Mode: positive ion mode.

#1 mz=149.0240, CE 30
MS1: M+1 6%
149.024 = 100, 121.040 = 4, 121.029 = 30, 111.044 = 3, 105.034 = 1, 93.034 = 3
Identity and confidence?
Composition C8H5O3+; not identified further. May be an in-source fragment. Retention 7.9 min.
Fragment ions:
  93.034 = C6H5O+ (loss of C2O2)
  121.029 = C7H5O2+ (loss of CO)
  149.024 = C8H5O3+ precursor

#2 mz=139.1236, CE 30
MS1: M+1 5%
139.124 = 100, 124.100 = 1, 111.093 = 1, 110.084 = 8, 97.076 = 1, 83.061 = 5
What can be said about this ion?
Ion C8H15N2+, likely [M+H]+ of C8H14N2; structure open. Retention 7.9 min.
Fragment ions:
  83.061 = C4H7N2+ (loss of C4H8)
  97.076 = C5H9N2+ (loss of C3H6)
  111.093 = C6H11N2+ (loss of C2H4)
  139.124 = C8H15N2+ precursor

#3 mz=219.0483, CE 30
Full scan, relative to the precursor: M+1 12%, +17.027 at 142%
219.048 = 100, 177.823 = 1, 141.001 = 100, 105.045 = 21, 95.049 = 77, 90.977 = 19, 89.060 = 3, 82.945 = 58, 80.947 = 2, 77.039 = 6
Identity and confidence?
[M+H]+ of C12H10O2S: Diphenylsulfone, O=S(=O)(c1ccccc1)c1ccccc1. Class: Benzene and substituted derivatives. Retention 8.0 min.
Fragment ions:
  77.039 = C6H5+ phenyl
  95.049 = C6H7O+ (loss of C6H4OS)
  141.001 = C6H5O2S+ (loss of C6H6)
  219.048 = C12H11O2S+ precursor
Chance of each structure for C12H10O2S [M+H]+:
  Diphenylsulfone, O=S(=O)(c1ccccc1)c1ccccc1: 0.91
  other: 0.09

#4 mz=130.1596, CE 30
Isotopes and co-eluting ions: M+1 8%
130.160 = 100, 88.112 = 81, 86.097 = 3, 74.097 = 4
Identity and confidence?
Composition C8H20N+; not identified further. Class: Organonitrogen compounds. Retention 8.0 min.
Fragment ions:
  74.097 = C4H12N+ (loss of C4H8)
  88.112 = C5H14N+ (loss of C3H6)
  130.160 = C8H20N+ precursor

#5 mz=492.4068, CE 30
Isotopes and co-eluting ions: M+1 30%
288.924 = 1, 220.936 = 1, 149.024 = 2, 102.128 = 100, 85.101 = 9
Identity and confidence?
Tentative composition C30H54NO4+. Retention 8.0 min.
Fragment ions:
  85.101 = C6H13+

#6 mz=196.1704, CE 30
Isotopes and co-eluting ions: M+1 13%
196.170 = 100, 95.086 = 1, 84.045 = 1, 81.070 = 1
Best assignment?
Composition C12H22NO+; not identified further. Retention 8.0 min.
Fragment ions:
  81.070 = C6H9+ (loss of C6H13NO)
  84.045 = C4H6NO+ (loss of C8H16)
  95.086 = C7H11+ (loss of C5H11NO)
  196.170 = C12H22NO+ precursor

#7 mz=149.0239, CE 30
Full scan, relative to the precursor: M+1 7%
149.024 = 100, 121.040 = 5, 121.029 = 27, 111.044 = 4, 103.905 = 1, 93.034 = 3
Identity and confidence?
Composition C8H5O3+; not identified further. May be an in-source fragment. Retention 8.0 min.
Fragment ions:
  93.034 = C6H5O+ (loss of C2O2)
  121.029 = C7H5O2+ (loss of CO)
  149.024 = C8H5O3+ precursor

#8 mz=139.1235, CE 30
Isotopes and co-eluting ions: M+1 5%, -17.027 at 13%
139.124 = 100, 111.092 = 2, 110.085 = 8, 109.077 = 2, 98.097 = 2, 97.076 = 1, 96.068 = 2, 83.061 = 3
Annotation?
Composition C8H15N2+; not identified further. Retention 8.0 min.
Fragment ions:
  83.061 = C4H7N2+ (loss of C4H8)
  97.076 = C5H9N2+ (loss of C3H6)
  98.097 = C6H12N+ (loss of C2H3N)
  109.077 = C6H9N2+ (loss of C2H6)
  111.092 = C6H11N2+ (loss of C2H4)
  139.124 = C8H15N2+ precursor
Chance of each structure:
  C4mim, CCCCn1cc[n+](C)c1 as [M]+: 0.20
  5-butan-2-yl-2-methyl-1H-imidazole, CCC(C)c1cnc(C)[nH]1 as [M+H]+: 0.09
  5-butan-2-yl-1-methylimidazole, CCC(C)c1cncn1C as [M+H]+: 0.05
  other: 0.66

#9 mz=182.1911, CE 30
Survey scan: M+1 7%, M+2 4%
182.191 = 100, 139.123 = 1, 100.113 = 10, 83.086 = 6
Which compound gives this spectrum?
Composition C12H24N+; not identified further. Retention 8.0 min.
Fragment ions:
  83.086 = C6H11+ (loss of C6H13N)
  100.113 = C6H14N+ (loss of C6H10)
  182.191 = C12H24N+ precursor

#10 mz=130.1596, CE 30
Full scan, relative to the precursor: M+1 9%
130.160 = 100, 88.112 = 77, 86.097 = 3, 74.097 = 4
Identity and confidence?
Composition C8H20N+; not identified further. Class: Organonitrogen compounds. Retention 8.0 min.
Fragment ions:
  74.097 = C4H12N+ (loss of C4H8)
  88.112 = C5H14N+ (loss of C3H6)
  130.160 = C8H20N+ precursor

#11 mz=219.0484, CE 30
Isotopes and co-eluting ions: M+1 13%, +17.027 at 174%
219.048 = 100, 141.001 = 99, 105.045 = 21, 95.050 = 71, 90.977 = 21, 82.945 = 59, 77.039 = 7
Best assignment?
[M+H]+ of C12H10O2S: Diphenylsulfone, O=S(=O)(c1ccccc1)c1ccccc1. Class: Benzene and substituted derivatives. Retention 8.0 min.
Fragment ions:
  77.039 = C6H5+ phenyl
  95.050 = C6H7O+ (loss of C6H4OS)
  141.001 = C6H5O2S+ (loss of C6H6)
  219.048 = C12H11O2S+ precursor
Chance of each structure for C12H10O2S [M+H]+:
  Diphenylsulfone, O=S(=O)(c1ccccc1)c1ccccc1: 0.91
  other: 0.09

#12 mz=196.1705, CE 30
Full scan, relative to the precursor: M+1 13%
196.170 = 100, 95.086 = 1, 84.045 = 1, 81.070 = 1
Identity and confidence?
Composition C12H22NO+; not identified further. Retention 8.0 min.
Fragment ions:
  81.070 = C6H9+ (loss of C6H13NO)
  84.045 = C4H6NO+ (loss of C8H16)
  95.086 = C7H11+ (loss of C5H11NO)
  196.170 = C12H22NO+ precursor

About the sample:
Acquired on: Thermo Q Exactive Plus Orbitrap
Study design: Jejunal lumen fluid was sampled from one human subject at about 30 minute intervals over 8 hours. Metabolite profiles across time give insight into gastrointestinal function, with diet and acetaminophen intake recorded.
Run type: pooled QC
Method: CSH, positive mode
This injection: material: Jejunum
Title: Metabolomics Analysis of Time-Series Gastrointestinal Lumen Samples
